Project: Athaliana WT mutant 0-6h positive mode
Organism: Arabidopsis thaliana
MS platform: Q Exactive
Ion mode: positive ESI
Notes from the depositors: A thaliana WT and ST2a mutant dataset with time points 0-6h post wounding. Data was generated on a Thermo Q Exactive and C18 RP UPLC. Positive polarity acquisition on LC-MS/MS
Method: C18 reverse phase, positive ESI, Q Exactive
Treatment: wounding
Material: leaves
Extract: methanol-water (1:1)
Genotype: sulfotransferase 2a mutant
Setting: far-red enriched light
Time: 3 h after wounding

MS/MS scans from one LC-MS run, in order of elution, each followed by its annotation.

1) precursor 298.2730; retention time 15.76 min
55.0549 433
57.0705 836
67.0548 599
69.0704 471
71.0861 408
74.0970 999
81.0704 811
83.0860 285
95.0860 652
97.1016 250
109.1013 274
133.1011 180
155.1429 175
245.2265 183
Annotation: The ion is C18H36NO2+. Estimated probability 1.00.
Peak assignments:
55.0549 = C4H7+
57.0705 = C4H9+
67.0548 = C5H7+
69.0704 = C5H9+
71.0861 = C5H11+
81.0704 = C6H9+
83.0860 = C6H11+
95.0860 = C7H11+
97.1016 = C7H13+
109.1013 = C8H13+ loss of C10H23NO2
133.1011 = C10H13+ loss of C8H23NO2
155.1429 = C10H19O+ loss of C8H17NO
245.2265 = C18H29+ loss of 2 H2O + NH3

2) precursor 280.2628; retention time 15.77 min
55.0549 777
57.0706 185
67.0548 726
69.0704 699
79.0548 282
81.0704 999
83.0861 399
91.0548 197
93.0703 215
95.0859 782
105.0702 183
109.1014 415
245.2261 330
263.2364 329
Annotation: The ion is C18H34NO+. Class: Fatty Acyls. Estimated probability 1.00.
Peak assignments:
55.0549 = C4H7+
57.0706 = C4H9+
67.0548 = C5H7+
69.0704 = C5H9+
79.0548 = C6H7+
81.0704 = C6H9+ loss of C12H25NO
83.0861 = C6H11+ loss of C12H23NO
91.0548 = C7H7+ loss of C11H27NO
93.0703 = C7H9+ loss of C11H25NO
95.0859 = C7H11+ loss of C11H23NO
105.0702 = C8H9+ loss of C10H25NO
109.1014 = C8H13+ loss of C10H21NO
245.2261 = C18H29+ loss of H2O + NH3

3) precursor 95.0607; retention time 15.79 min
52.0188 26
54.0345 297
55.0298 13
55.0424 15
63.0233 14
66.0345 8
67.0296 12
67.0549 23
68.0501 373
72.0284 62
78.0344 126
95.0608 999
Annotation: The ion is C5H7N2+. Estimated probability 1.00.
Peak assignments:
52.0188 = C3H2N+ loss of C2H5N
54.0345 = C3H4N+ loss of C2H3N
68.0501 = C4H6N+ loss of HCN
78.0344 = C5H4N+ loss of NH3
95.0608 = C5H7N2+ (precursor)

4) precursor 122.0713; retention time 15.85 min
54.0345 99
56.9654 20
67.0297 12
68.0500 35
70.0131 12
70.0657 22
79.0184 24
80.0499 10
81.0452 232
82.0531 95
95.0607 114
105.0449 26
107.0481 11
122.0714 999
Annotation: The ion is C6H8N3+. Estimated probability 1.00.
Peak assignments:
54.0345 = C3H4N+ loss of C3H4N2
67.0297 = C3H3N2+ loss of C3H5N
68.0500 = C4H6N+ loss of C2H2N2
80.0499 = C5H6N+ loss of CH2N2
81.0452 = C4H5N2+ loss of C2H3N
95.0607 = C5H7N2+ loss of HCN
105.0449 = C6H5N2+ loss of NH3
122.0714 = C6H8N3+ (precursor)

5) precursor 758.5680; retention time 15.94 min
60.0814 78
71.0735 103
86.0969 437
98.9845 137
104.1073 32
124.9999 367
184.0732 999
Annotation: Level 3: PC 34:2 | C42H80NO8P | [M+H]+. Only the total of carbons and double bonds is known.
Peak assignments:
60.0814 = C3H10N+
86.0969 = C5H12N+
98.9845 = H4O4P+
124.9999 = C2H6O4P+
184.0732 = C5H15NO4P+

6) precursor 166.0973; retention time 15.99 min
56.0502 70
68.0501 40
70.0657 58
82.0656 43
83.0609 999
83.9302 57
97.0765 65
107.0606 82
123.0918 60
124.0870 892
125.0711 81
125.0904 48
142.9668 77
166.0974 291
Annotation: Likely formula C8H11N3O ([M+H]+, ion C8H12N3O+). Estimated probability 0.94.
Structure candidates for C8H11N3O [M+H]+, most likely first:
0.07 N-(2,5-dimethylpyrimidin-4-yl)acetamide, CC(=O)Nc1nc(C)ncc1C (in silico)
0.04 CC(=O)Nc1cnc(C)nc1C (in silico)
0.89 other
Peak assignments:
56.0502 = C3H6N+ loss of C5H6N2O
68.0501 = C4H6N+ loss of C4H6N2O
70.0657 = C4H8N+ loss of C4H4N2O
82.0656 = C5H8N+ loss of C3H4N2O
83.0609 = C4H7N2+ loss of C4H5NO
97.0765 = C5H9N2+ loss of C3H3NO
107.0606 = C6H7N2+ loss of C2H5NO
123.0918 = C7H11N2+ loss of HNCO
124.0870 = C6H10N3+ loss of C2H2O
125.0711 = C6H9N2O+ loss of C2H3N
166.0974 = C8H12N3O+ (precursor)

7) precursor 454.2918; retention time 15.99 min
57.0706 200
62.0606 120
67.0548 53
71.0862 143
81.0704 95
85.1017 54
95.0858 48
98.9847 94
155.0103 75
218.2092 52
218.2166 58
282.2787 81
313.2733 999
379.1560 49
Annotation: Fragments are those of a lysophosphatidylethanolamine. Mass fits LPE 16:0, C21H44NO7P, as [M+H]+.
Peak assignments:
57.0706 = C4H9+
62.0606 = C2H8NO+
67.0548 = C5H7+
71.0862 = C5H11+
81.0704 = C6H9+
85.1017 = C6H13+
95.0858 = C7H11+
98.9847 = H4O4P+
155.0103 = C3H8O5P+

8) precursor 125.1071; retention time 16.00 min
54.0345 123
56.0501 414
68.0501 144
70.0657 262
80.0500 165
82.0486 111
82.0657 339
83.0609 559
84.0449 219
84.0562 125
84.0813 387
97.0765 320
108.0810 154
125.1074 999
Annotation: The ion is C7H13N2+. Estimated probability 0.99.
Peak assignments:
54.0345 = C3H4N+ loss of C4H9N
56.0501 = C3H6N+ loss of C4H7N
68.0501 = C4H6N+ loss of C3H7N
70.0657 = C4H8N+ loss of C3H5N
80.0500 = C5H6N+ loss of C2H7N
82.0657 = C5H8N+ loss of C2H5N
83.0609 = C4H7N2+ loss of C3H6
84.0813 = C5H10N+ loss of C2H3N
97.0765 = C5H9N2+ loss of C2H4
108.0810 = C7H10N+ loss of NH3
125.1074 = C7H13N2+ (precursor)

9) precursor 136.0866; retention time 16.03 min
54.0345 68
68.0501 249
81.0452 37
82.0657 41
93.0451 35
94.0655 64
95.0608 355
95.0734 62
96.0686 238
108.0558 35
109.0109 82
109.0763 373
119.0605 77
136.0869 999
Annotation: The ion is C7H10N3+. Estimated probability 1.00.
Peak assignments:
54.0345 = C3H4N+ loss of C4H6N2
68.0501 = C4H6N+ loss of C3H4N2
81.0452 = C4H5N2+ loss of C3H5N
82.0657 = C5H8N+ loss of C2H2N2
93.0451 = C5H5N2+ loss of C2H5N
94.0655 = C6H8N+ loss of CH2N2
95.0608 = C5H7N2+ loss of C2H3N
108.0558 = C5H6N3+ loss of C2H4
109.0763 = C6H9N2+ loss of HCN
119.0605 = C7H7N2+ loss of NH3
136.0869 = C7H10N3+ (precursor)

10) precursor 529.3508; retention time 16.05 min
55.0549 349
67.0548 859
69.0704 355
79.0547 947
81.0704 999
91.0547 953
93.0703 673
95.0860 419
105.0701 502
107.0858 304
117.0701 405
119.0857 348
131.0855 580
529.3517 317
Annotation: The ion is C32H49O6+. Estimated probability 0.98.
Peak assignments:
55.0549 = C4H7+
67.0548 = C5H7+
69.0704 = C5H9+
79.0547 = C6H7+
81.0704 = C6H9+
91.0547 = C7H7+
93.0703 = C7H9+
95.0860 = C7H11+
105.0701 = C8H9+
107.0858 = C8H11+
117.0701 = C9H9+
119.0857 = C9H11+
131.0855 = C10H11+
529.3517 = C32H49O6+ (precursor)

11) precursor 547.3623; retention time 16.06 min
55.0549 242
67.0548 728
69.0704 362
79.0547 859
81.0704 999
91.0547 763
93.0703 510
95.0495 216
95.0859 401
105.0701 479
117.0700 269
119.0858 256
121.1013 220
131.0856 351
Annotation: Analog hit: alisol A 24-acetate | CC(=O)OC(C(O)CC(C)C1=C2CC(O)C3C4(C)CCC(=O)C(C)(C)C4CCC3(C)C2(C)CC1)C(C)(C)O | [M+H-H2O]+ | delta +31.9898 | +O2. (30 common, 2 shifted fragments) Ion formula C32H51O7+. The link is tentative.
Peak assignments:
55.0549 = C4H7+
67.0548 = C5H7+
69.0704 = C5H9+
79.0547 = C6H7+
81.0704 = C6H9+
91.0547 = C7H7+
93.0703 = C7H9+
95.0859 = C7H11+
105.0701 = C8H9+
117.0700 = C9H9+
119.0858 = C9H11+
121.1013 = C9H13+
131.0856 = C10H11+

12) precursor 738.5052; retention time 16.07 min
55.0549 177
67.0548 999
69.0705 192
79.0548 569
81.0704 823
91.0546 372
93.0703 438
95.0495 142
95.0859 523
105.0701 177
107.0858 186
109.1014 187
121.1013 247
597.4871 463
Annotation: Level 3: PE 36:5 | C41H72NO8P | [M+H]+.
Peak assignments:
55.0549 = C4H7+
67.0548 = C5H7+
69.0705 = C5H9+
79.0548 = C6H7+
81.0704 = C6H9+
91.0546 = C7H7+
93.0703 = C7H9+
95.0495 = C6H7O+
95.0859 = C7H11+
105.0701 = C8H9+
107.0858 = C8H11+
109.1014 = C8H13+
121.1013 = C9H13+

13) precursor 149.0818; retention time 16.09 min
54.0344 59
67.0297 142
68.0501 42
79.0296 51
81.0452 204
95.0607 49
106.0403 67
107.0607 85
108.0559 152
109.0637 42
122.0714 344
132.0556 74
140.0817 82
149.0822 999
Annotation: The ion is C7H9N4+. Estimated probability 1.00.
Peak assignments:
54.0344 = C3H4N+ loss of C4H5N3
67.0297 = C3H3N2+ loss of C4H6N2
68.0501 = C4H6N+ loss of C3H3N3
79.0296 = C4H3N2+ loss of C3H6N2
81.0452 = C4H5N2+ loss of C3H4N2
95.0607 = C5H7N2+ loss of C2H2N2
106.0403 = C5H4N3+ loss of C2H5N
107.0607 = C6H7N2+ loss of CH2N2
108.0559 = C5H6N3+ loss of C2H3N
109.0637 = C5H7N3+•
122.0714 = C6H8N3+ loss of HCN
132.0556 = C7H6N3+ loss of NH3
149.0822 = C7H9N4+ (precursor)

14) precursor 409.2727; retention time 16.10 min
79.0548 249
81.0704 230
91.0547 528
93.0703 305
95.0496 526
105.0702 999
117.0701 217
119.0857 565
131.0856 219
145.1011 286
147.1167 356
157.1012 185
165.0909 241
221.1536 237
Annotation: The ion is C27H37O3+. Estimated probability 0.99.
Peak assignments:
79.0548 = C6H7+
81.0704 = C6H9+
91.0547 = C7H7+
93.0703 = C7H9+
95.0496 = C6H7O+
105.0702 = C8H9+
117.0701 = C9H9+
119.0857 = C9H11+
131.0856 = C10H11+
145.1011 = C11H13+
147.1167 = C11H15+
157.1012 = C12H13+
165.0909 = C10H13O2+
221.1536 = C14H21O2+ loss of C13H16O

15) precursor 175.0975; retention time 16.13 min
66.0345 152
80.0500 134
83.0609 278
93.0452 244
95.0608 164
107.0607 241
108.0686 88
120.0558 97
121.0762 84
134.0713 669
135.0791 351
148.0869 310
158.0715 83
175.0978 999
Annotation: The ion is C9H11N4+. Estimated probability 0.99.
Peak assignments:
66.0345 = C4H4N+ loss of C5H7N3
80.0500 = C5H6N+ loss of C4H5N3
83.0609 = C4H7N2+ loss of C5H4N2
93.0452 = C5H5N2+ loss of C4H6N2
95.0608 = C5H7N2+ loss of C4H4N2
107.0607 = C6H7N2+ loss of C3H4N2
108.0686 = C6H8N2+•
120.0558 = C6H6N3+ loss of C3H5N
121.0762 = C7H9N2+ loss of C2H2N2
134.0713 = C7H8N3+ loss of C2H3N
135.0791 = C7H9N3+•
148.0869 = C8H10N3+ loss of HCN
158.0715 = C9H8N3+ loss of NH3
175.0978 = C9H11N4+ (precursor)

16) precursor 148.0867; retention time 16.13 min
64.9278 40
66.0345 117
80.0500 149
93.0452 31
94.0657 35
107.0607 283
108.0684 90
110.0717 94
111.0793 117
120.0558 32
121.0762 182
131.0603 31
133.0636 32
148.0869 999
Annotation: The ion is C8H10N3+. May be an in-source fragment. Estimated probability 1.00.
Peak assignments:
66.0345 = C4H4N+ loss of C4H6N2
80.0500 = C5H6N+ loss of C3H4N2
93.0452 = C5H5N2+ loss of C3H5N
94.0657 = C6H8N+ loss of C2H2N2
107.0607 = C6H7N2+ loss of C2H3N
108.0684 = C6H8N2+•
110.0717 = C5H8N3+ loss of C3H2
120.0558 = C6H6N3+ loss of C2H4
121.0762 = C7H9N2+ loss of HCN
131.0603 = C8H7N2+ loss of NH3
133.0636 = C7H7N3+•
148.0869 = C8H10N3+ (precursor)

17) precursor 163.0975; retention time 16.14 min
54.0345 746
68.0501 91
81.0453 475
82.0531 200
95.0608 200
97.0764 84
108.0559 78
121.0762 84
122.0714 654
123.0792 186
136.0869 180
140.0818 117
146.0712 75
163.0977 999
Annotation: The ion is C8H11N4+. Estimated probability 1.00.
Peak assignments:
54.0345 = C3H4N+ loss of C5H7N3
68.0501 = C4H6N+ loss of C4H5N3
81.0453 = C4H5N2+ loss of C4H6N2
95.0608 = C5H7N2+ loss of C3H4N2
97.0764 = C5H9N2+ loss of C3H2N2
108.0559 = C5H6N3+ loss of C3H5N
121.0762 = C7H9N2+ loss of CH2N2
122.0714 = C6H8N3+ loss of C2H3N
123.0792 = C6H9N3+•
136.0869 = C7H10N3+ loss of HCN
146.0712 = C8H8N3+ loss of NH3
163.0977 = C8H11N4+ (precursor)

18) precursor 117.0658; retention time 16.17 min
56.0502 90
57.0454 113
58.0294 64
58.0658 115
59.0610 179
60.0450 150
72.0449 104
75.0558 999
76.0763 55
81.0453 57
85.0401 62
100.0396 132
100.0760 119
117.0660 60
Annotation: Likely formula C4H8N2O2 ([M+H]+, ion C4H9N2O2+). Estimated probability 0.90.
Structure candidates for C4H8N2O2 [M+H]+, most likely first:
0.13 CC(=O)NNC(C)=O
0.04 N-Acetylglycinamide, CC(=O)NCC(N)=O
0.83 other
Peak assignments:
56.0502 = C3H6N+ loss of CH3NO2
57.0454 = C2H5N2+ loss of C2H4O2
58.0294 = C2H4NO+ loss of C2H5NO
58.0658 = C3H8N+ loss of CHNO2
59.0610 = C2H7N2+ loss of C2H2O2
60.0450 = C2H6NO+ loss of C2H3NO
72.0449 = C3H6NO+ loss of CH3NO
75.0558 = C2H7N2O+ loss of C2H2O
81.0453 = C4H5N2+ loss of 2 H2O
85.0401 = C3H5N2O+ loss of CH4O
100.0396 = C4H6NO2+ loss of NH3
117.0660 = C4H9N2O2+ (precursor)

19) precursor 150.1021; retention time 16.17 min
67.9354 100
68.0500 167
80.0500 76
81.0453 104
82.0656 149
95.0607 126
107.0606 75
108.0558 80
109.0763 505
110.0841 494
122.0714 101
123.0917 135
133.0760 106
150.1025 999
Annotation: The ion is C8H12N3+. Estimated probability 0.97.
Peak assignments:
68.0500 = C4H6N+ loss of C4H6N2
80.0500 = C5H6N+ loss of C3H6N2
81.0453 = C4H5N2+ loss of C4H7N
82.0656 = C5H8N+ loss of C3H4N2
95.0607 = C5H7N2+ loss of C3H5N
107.0606 = C6H7N2+ loss of C2H5N
108.0558 = C5H6N3+ loss of C3H6
109.0763 = C6H9N2+ loss of C2H3N
122.0714 = C6H8N3+ loss of C2H4
123.0917 = C7H11N2+ loss of HCN
133.0760 = C8H9N2+ loss of NH3
150.1025 = C8H12N3+ (precursor)

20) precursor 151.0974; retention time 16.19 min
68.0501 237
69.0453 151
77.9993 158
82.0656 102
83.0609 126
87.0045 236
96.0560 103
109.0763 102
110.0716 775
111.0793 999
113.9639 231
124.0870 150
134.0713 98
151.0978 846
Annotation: The ion is C7H11N4+. Estimated probability 0.99.
Peak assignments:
68.0501 = C4H6N+ loss of C3H5N3
69.0453 = C3H5N2+ loss of C4H6N2
82.0656 = C5H8N+ loss of C2H3N3
83.0609 = C4H7N2+ loss of C3H4N2
96.0560 = C4H6N3+ loss of C3H5N
109.0763 = C6H9N2+ loss of CH2N2
110.0716 = C5H8N3+ loss of C2H3N
124.0870 = C6H10N3+ loss of HCN
134.0713 = C7H8N3+ loss of NH3
151.0978 = C7H11N4+ (precursor)

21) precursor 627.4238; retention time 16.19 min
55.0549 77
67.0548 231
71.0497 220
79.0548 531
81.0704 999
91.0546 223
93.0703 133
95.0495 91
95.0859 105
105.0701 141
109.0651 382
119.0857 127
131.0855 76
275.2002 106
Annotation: The ion is C38H59O7+. Another ion of the same compound would help confirm this. Estimated probability 0.91.
Peak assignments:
55.0549 = C4H7+
67.0548 = C5H7+
71.0497 = C4H7O+
79.0548 = C6H7+
81.0704 = C6H9+
91.0546 = C7H7+
93.0703 = C7H9+
95.0495 = C6H7O+
95.0859 = C7H11+
105.0701 = C8H9+
109.0651 = C7H9O+
119.0857 = C9H11+
131.0855 = C10H11+

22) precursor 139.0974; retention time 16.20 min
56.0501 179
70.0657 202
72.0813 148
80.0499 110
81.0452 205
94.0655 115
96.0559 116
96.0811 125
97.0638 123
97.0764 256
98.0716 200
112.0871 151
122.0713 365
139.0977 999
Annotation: The ion is C6H11N4+. Estimated probability 1.00.
Peak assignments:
56.0501 = C3H6N+ loss of C3H5N3
70.0657 = C4H8N+ loss of C2H3N3
72.0813 = C4H10N+ loss of C2HN3
80.0499 = C5H6N+ loss of CH5N3
81.0452 = C4H5N2+ loss of C2H6N2
96.0559 = C4H6N3+ loss of C2H5N
97.0764 = C5H9N2+ loss of CH2N2
98.0716 = C4H8N3+ loss of C2H3N
112.0871 = C5H10N3+ loss of HCN
122.0713 = C6H8N3+ loss of NH3
139.0977 = C6H11N4+ (precursor)

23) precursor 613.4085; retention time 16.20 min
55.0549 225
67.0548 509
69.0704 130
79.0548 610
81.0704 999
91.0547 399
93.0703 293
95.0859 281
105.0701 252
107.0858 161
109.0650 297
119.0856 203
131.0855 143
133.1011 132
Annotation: Best ion formula, uncertain: C37H57O7+. Another ion of the same compound would help confirm this. Estimated probability 0.69.
Peak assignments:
55.0549 = C4H7+
67.0548 = C5H7+
69.0704 = C5H9+
79.0548 = C6H7+
81.0704 = C6H9+
91.0547 = C7H7+
93.0703 = C7H9+
95.0859 = C7H11+
105.0701 = C8H9+
107.0858 = C8H11+
109.0650 = C7H9O+
119.0856 = C9H11+
131.0855 = C10H11+
133.1011 = C10H13+

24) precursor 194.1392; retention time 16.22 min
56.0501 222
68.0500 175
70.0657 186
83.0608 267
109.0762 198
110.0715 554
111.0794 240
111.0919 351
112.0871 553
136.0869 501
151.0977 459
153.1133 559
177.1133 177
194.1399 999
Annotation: The ion is C9H16N5+. Estimated probability 0.93.
Peak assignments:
56.0501 = C3H6N+ loss of C6H10N4
68.0500 = C4H6N+ loss of C5H10N4
70.0657 = C4H8N+ loss of C5H8N4
83.0608 = C4H7N2+ loss of C5H9N3
109.0762 = C6H9N2+ loss of C3H7N3
110.0715 = C5H8N3+ loss of C4H8N2
111.0919 = C6H11N2+ loss of C3H5N3
112.0871 = C5H10N3+ loss of C4H6N2
136.0869 = C7H10N3+ loss of C2H6N2
151.0977 = C7H11N4+ loss of C2H5N
153.1133 = C7H13N4+ loss of C2H3N
194.1399 = C9H16N5+ (precursor)

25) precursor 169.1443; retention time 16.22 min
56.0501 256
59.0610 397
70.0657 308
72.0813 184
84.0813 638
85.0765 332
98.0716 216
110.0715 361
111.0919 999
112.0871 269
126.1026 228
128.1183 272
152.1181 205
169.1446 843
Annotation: The ion is C8H17N4+. Estimated probability 0.99.
Peak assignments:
56.0501 = C3H6N+ loss of C5H11N3
59.0610 = C2H7N2+ loss of C6H10N2
70.0657 = C4H8N+ loss of C4H9N3
72.0813 = C4H10N+ loss of C4H7N3
84.0813 = C5H10N+ loss of C3H7N3
85.0765 = C4H9N2+ loss of C4H8N2
98.0716 = C4H8N3+ loss of C4H9N
110.0715 = C5H8N3+ loss of C3H9N
111.0919 = C6H11N2+ loss of C2H6N2
112.0871 = C5H10N3+ loss of C3H7N
126.1026 = C6H12N3+ loss of C2H5N
128.1183 = C6H14N3+ loss of C2H3N
152.1181 = C8H14N3+ loss of NH3
169.1446 = C8H17N4+ (precursor)

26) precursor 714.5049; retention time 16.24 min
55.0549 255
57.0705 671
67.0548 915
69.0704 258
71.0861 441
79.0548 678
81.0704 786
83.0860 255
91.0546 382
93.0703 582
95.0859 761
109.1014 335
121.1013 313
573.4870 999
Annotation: Level 3: PE 34:3 | C39H72NO8P | [M+H]+. Sum composition; the individual chains are not resolved.
Peak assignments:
55.0549 = C4H7+
57.0705 = C4H9+
67.0548 = C5H7+
69.0704 = C5H9+
71.0861 = C5H11+
79.0548 = C6H7+
81.0704 = C6H9+
83.0860 = C6H11+
91.0546 = C7H7+
93.0703 = C7H9+
95.0859 = C7H11+
109.1014 = C8H13+
121.1013 = C9H13+

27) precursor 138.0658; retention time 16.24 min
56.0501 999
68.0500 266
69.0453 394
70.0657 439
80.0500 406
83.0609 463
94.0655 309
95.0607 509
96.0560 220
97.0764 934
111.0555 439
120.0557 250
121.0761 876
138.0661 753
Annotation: The ion is C6H8N3O+. Estimated probability 1.00.
Peak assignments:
56.0501 = C3H6N+ loss of C3H2N2O
68.0500 = C4H6N+ loss of C2H2N2O
69.0453 = C3H5N2+ loss of C3H3NO
70.0657 = C4H8N+ loss of C2N2O
80.0500 = C5H6N+ loss of CH2N2O
83.0609 = C4H7N2+ loss of C2HNO
95.0607 = C5H7N2+ loss of HNCO
96.0560 = C4H6N3+ loss of C2H2O
111.0555 = C5H7N2O+ loss of HCN
120.0557 = C6H6N3+ loss of H2O
138.0661 = C6H8N3O+ (precursor)

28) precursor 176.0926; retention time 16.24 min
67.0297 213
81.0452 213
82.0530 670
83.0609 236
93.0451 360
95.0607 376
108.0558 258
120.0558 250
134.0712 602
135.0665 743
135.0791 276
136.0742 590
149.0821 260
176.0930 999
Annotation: The ion is C8H10N5+. Estimated probability 0.99.
Peak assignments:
67.0297 = C3H3N2+ loss of C5H7N3
81.0452 = C4H5N2+ loss of C4H5N3
83.0609 = C4H7N2+ loss of C4H3N3
93.0451 = C5H5N2+ loss of C3H5N3
95.0607 = C5H7N2+ loss of C3H3N3
108.0558 = C5H6N3+ loss of C3H4N2
120.0558 = C6H6N3+ loss of C2H4N2
134.0712 = C7H8N3+ loss of CH2N2
135.0665 = C6H7N4+ loss of C2H3N
135.0791 = C7H9N3+•
136.0742 = C6H8N4+•
149.0821 = C7H9N4+ loss of HCN
176.0930 = C8H10N5+ (precursor)

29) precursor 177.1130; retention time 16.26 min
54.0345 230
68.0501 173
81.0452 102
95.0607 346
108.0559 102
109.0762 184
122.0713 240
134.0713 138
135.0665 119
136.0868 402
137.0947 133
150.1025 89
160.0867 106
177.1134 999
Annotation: The ion is C9H13N4+. Estimated probability 1.00.
Peak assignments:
54.0345 = C3H4N+ loss of C6H9N3
68.0501 = C4H6N+ loss of C5H7N3
81.0452 = C4H5N2+ loss of C5H8N2
95.0607 = C5H7N2+ loss of C4H6N2
108.0559 = C5H6N3+ loss of C4H7N
109.0762 = C6H9N2+ loss of C3H4N2
122.0713 = C6H8N3+ loss of C3H5N
134.0713 = C7H8N3+ loss of C2H5N
135.0665 = C6H7N4+ loss of C3H6
136.0868 = C7H10N3+ loss of C2H3N
137.0947 = C7H11N3+•
150.1025 = C8H12N3+ loss of HCN
160.0867 = C9H10N3+ loss of NH3
177.1134 = C9H13N4+ (precursor)

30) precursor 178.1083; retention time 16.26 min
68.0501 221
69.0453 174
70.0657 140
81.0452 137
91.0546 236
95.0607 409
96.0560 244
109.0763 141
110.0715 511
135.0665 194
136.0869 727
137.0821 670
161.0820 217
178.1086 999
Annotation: The ion is C8H12N5+. Estimated probability 0.98.
Peak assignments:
68.0501 = C4H6N+ loss of C4H6N4
69.0453 = C3H5N2+ loss of C5H7N3
70.0657 = C4H8N+ loss of C4H4N4
81.0452 = C4H5N2+ loss of C4H7N3
95.0607 = C5H7N2+ loss of C3H5N3
96.0560 = C4H6N3+ loss of C4H6N2
109.0763 = C6H9N2+ loss of C2H3N3
110.0715 = C5H8N3+ loss of C3H4N2
135.0665 = C6H7N4+ loss of C2H5N
136.0869 = C7H10N3+ loss of CH2N2
137.0821 = C6H9N4+ loss of C2H3N
161.0820 = C8H9N4+ loss of NH3
178.1086 = C8H12N5+ (precursor)

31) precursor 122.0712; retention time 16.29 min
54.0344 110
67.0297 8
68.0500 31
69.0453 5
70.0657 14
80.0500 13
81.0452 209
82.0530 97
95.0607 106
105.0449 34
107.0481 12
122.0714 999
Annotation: The ion is C6H8N3+. Estimated probability 1.00.
Peak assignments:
54.0344 = C3H4N+ loss of C3H4N2
68.0500 = C4H6N+ loss of C2H2N2
80.0500 = C5H6N+ loss of CH2N2
81.0452 = C4H5N2+ loss of C2H3N
95.0607 = C5H7N2+ loss of HCN
105.0449 = C6H5N2+ loss of NH3
122.0714 = C6H8N3+ (precursor)

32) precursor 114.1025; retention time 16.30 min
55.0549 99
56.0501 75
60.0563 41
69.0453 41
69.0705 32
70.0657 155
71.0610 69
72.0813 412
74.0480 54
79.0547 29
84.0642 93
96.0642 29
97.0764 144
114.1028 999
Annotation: The ion is C5H12N3+. Estimated probability 0.99.
Peak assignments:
55.0549 = C4H7+ loss of CH5N3
56.0501 = C3H6N+ loss of C2H6N2
69.0453 = C3H5N2+ loss of C2H7N
70.0657 = C4H8N+ loss of CH4N2
71.0610 = C3H7N2+ loss of C2H5N
72.0813 = C4H10N+ loss of CH2N2
97.0764 = C5H9N2+ loss of NH3
114.1028 = C5H12N3+ (precursor)

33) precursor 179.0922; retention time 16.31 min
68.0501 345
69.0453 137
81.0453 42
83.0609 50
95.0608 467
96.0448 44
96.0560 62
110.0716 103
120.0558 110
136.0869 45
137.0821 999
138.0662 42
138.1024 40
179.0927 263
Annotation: The ion is C8H11N4O+. Estimated probability 0.98.
Peak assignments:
68.0501 = C4H6N+ loss of C4H5N3O
69.0453 = C3H5N2+ loss of C5H6N2O
81.0453 = C4H5N2+ loss of C4H6N2O
83.0609 = C4H7N2+ loss of C4H4N2O
95.0608 = C5H7N2+ loss of C3H4N2O
96.0448 = C5H6NO+ loss of C3H5N3
96.0560 = C4H6N3+ loss of C4H5NO
110.0716 = C5H8N3+ loss of C3H3NO
120.0558 = C6H6N3+ loss of C2H5NO
136.0869 = C7H10N3+ loss of HNCO
137.0821 = C6H9N4+ loss of C2H2O
138.0662 = C6H8N3O+ loss of C2H3N
179.0927 = C8H11N4O+ (precursor)
